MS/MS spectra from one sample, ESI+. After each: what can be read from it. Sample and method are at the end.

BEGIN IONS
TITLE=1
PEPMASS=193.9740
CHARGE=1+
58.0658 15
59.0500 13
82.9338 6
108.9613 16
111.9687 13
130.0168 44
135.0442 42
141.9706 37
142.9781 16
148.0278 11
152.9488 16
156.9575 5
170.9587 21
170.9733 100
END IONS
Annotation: No annotation. Retention 1154 s.

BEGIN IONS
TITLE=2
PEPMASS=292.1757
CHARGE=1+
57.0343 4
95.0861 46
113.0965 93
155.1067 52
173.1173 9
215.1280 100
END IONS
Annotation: The ion is C13H26NO6+. Class: Carboxylic acids and derivatives. Retention 1148 s.
Peak assignments: 95.0861 C7H11+ | 113.0965 C7H13O+ | 155.1067 C9H15O2+ | 173.1173 C9H17O3+ | 215.1280 C11H19O4+

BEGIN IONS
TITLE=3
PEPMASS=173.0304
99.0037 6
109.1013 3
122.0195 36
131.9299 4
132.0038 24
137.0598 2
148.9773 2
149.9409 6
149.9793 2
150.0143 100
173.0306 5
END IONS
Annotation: No annotation. Retention 1139 s.

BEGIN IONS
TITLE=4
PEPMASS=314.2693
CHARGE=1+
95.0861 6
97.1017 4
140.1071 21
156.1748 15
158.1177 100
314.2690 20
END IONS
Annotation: The ion is C18H36NO3+. Retention 1154 s.
Peak assignments: 95.0861 C7H11+ | 97.1017 C7H13+ | 140.1071 C8H14NO+ | 156.1748 C10H22N+ | 158.1177 C8H16NO2+ | 314.2690 C18H36NO3+ precursor

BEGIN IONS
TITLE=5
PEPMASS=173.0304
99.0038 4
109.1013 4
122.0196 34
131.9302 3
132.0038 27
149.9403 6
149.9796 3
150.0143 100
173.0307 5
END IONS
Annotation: Not annotated. Retention 1152 s.

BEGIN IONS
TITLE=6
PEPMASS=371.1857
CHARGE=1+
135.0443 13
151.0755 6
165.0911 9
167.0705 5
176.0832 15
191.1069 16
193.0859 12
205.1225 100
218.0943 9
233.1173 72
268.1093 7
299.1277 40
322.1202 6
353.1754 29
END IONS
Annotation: The ion is C22H27O5+. Retention 1143 s.
Peak assignments: 135.0443 C8H7O2+ | 151.0755 C9H11O2+ | 165.0911 C10H13O2+ | 167.0705 C9H11O3+ | 176.0832 C11H12O2+• | 191.1069 C12H15O2+ | 193.0859 C11H13O3+ | 205.1225 C13H17O2+ | 233.1173 C14H17O3+ | 299.1277 C18H19O4+ | 353.1754 C22H25O4+

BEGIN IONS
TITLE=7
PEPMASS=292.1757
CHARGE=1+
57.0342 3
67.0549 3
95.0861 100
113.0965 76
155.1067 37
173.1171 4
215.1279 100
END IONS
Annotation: The ion is C13H26NO6+. Class: Carboxylic acids and derivatives. Retention 1142 s.
Peak assignments: 95.0861 C7H11+ | 113.0965 C7H13O+ | 155.1067 C9H15O2+ | 215.1279 C11H19O4+

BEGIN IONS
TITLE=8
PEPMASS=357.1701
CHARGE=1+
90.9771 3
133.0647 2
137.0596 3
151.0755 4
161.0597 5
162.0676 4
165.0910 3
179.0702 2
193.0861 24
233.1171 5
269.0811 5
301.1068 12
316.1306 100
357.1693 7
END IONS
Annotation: The ion is C21H25O5+. Retention 1148 s.
Peak assignments: 151.0755 C9H11O2+ | 161.0597 C10H9O2+ | 193.0861 C11H13O3+ | 233.1171 C14H17O3+ | 269.0811 C16H13O4+ | 301.1068 C17H17O5+ | 316.1306 C18H20O5+• | 357.1693 C21H25O5+ precursor

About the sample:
Species: Piper nigrum
MS platform: Q Exactive
Material: leaf
Data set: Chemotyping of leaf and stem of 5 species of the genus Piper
